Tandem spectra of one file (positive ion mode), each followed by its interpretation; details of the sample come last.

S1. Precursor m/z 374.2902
81.070 : 3; 83.086 : 2; 85.029 : 100 <C4H5O2+>; 95.086 : 3; 97.101 : 4 <C7H13+>; 107.086 : 2; 121.101 : 3; 144.102 : 4; 177.164 : 9 <C13H21+>; 195.174 : 9 <C13H23O+>; 297.206 : 20 <C17H29O4+>; 374.290 : 86 <C20H40NO5+ precursor>
Fragments are those of a acylcarnitine. Mass fits CAR 13:0;O, C20H39NO5, as [M+H]+. Only the carbons, unsaturation and extra oxygens of the chain are known. RT 6.7 min.

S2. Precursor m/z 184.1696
81.070 : 26 <C6H9+>; 83.086 : 71 <C6H11+>; 93.070 : 28 <C7H9+>; 95.085 : 24 <C7H11+>; 97.065 : 27 <C6H9O+>; 100.076 : 29 <C5H10NO+>; 107.086 : 28 <C8H11+>; 111.080 : 22 <C7H11O+>; 113.107 : 32; 114.091 : 24 <C6H12NO+>; 121.101 : 29 <C9H13+>; 149.133 : 100 <C11H17+>; 167.143 : 69 <C11H19O+>; 184.170 : 98 <C11H22NO+ precursor>
Ion formula C11H22NO+; adduct and structure open. Estimated probability 1.00. RT 6.7 min.
Chance of each structure for C11H23NO2 [M+H-H2O]+: 3-hydroxyundecanamide, CCCCCCCCC(O)CC(N)=O (0.05) | not listed (0.95)

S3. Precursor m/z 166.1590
79.055 : 3 <C6H7+>; 81.070 : 7 <C6H9+>; 82.065 : 8 <C5H8N+>; 84.081 : 3 <C5H10N+>; 93.070 : 8 <C7H9+>; 95.086 : 5 <C7H11+>; 96.081 : 6 <C6H10N+>; 107.086 : 8 <C8H11+>; 110.097 : 6 <C7H12N+>; 121.101 : 5 <C9H13+>; 124.087 : 4; 148.075 : 3; 149.133 : 8 <C11H17+>; 166.159 : 100 <C11H20N+ precursor>
Ion formula C11H20N+; adduct and structure open. May be an in-source fragment. Estimated probability 0.98. RT 6.7 min.

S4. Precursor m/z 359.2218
123.081 : 34 <C8H11O+>; 171.117 : 44 <C13H15+>; 187.111 : 34 <C13H15O+>; 197.133 : 81 <C15H17+>; 199.112 : 35 <C14H15O+>; 211.148 : 44 <C16H19+>; 215.143 : 36 <C15H19O+>; 221.133 : 32; 239.143 : 65 <C17H19O+>; 239.179 : 33 <C18H23+>; 257.190 : 93 <C18H25O+>; 281.190 : 45 <C20H25O+>; 299.201 : 75 <C20H27O2+>; 359.223 : 100 <C22H31O4+ precursor>
Ion formula C22H31O4+; adduct and structure open. Estimated probability 1.00. RT 6.7 min.

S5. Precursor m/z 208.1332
100.076 : 10 <C5H10NO+>; 135.044 : 81 <C8H7O2+>; 208.133 : 100 <C12H18NO2+ precursor>
Ion formula C12H18NO2+; adduct and structure open. Likely class: Benzene and substituted derivatives. Estimated probability 1.00. RT 6.7 min.

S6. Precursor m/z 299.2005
85.065 : 24 <C5H9O+>; 95.086 : 22 <C7H11+>; 97.065 : 35 <C6H9O+>; 99.044 : 26 <C5H7O2+>; 123.081 : 42 <C8H11O+>; 171.117 : 36 <C13H15+>; 183.117 : 24 <C14H15+>; 197.133 : 25 <C15H17+>; 199.112 : 100 <C14H15O+>; 239.144 : 22 <C17H19O+>; 241.159 : 91 <C17H21O+>; 257.190 : 44 <C18H25O+>; 281.190 : 29 <C20H25O+>; 299.202 : 50 <C20H27O2+ precursor>
Ion formula C20H27O2+; adduct and structure open. Estimated probability 1.00. RT 6.7 min.

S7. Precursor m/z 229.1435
81.070 : 8 <C6H9+>; 83.086 : 5 <C6H11+>; 85.065 : 3; 91.054 : 5 <C7H7+>; 93.070 : 5 <C7H9+>; 95.086 : 8 <C7H11+>; 103.039 : 4 <C4H7O3+>; 109.101 : 100 <C8H13+>; 111.080 : 6 <C7H11O+>; 119.086 : 11 <C9H11+>; 137.096 : 8 <C9H13O+>; 155.107 : 19 <C9H15O2+>; 173.117 : 24 <C9H17O3+>; 229.144 : 47 <C12H21O4+ precursor>
Ion C12H21O4+, likely [M+H]+ of C12H20O4; structure open. Estimated probability 0.91. RT 6.7 min.

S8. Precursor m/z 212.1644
81.070 : 40 <C6H9+>; 83.086 : 35 <C6H11+>; 93.070 : 43 <C7H9+>; 95.086 : 17 <C7H11+>; 97.065 : 16 <C6H9O+>; 107.086 : 28 <C8H11+>; 121.101 : 18 <C9H13+>; 135.117 : 14 <C10H15+>; 149.133 : 76 <C11H17+>; 159.117 : 28 <C12H15+>; 166.159 : 88 <C11H20N+>; 167.143 : 21 <C11H19O+>; 194.154 : 17 <C12H20NO+>; 212.164 : 100 <C12H22NO2+ precursor>
Ion formula C12H22NO2+; adduct and structure open. Estimated probability 1.00. RT 6.7 min.

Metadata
Source given for the study: environmental samples
Acquired on: Q Exactive
Study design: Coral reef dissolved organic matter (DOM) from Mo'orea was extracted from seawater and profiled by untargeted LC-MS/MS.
Setting: coral reef, Mo'orea
Material: seawater DOM (PPL extract)
Method: Q Exactive LC-MS/MS, PPL extract
Study: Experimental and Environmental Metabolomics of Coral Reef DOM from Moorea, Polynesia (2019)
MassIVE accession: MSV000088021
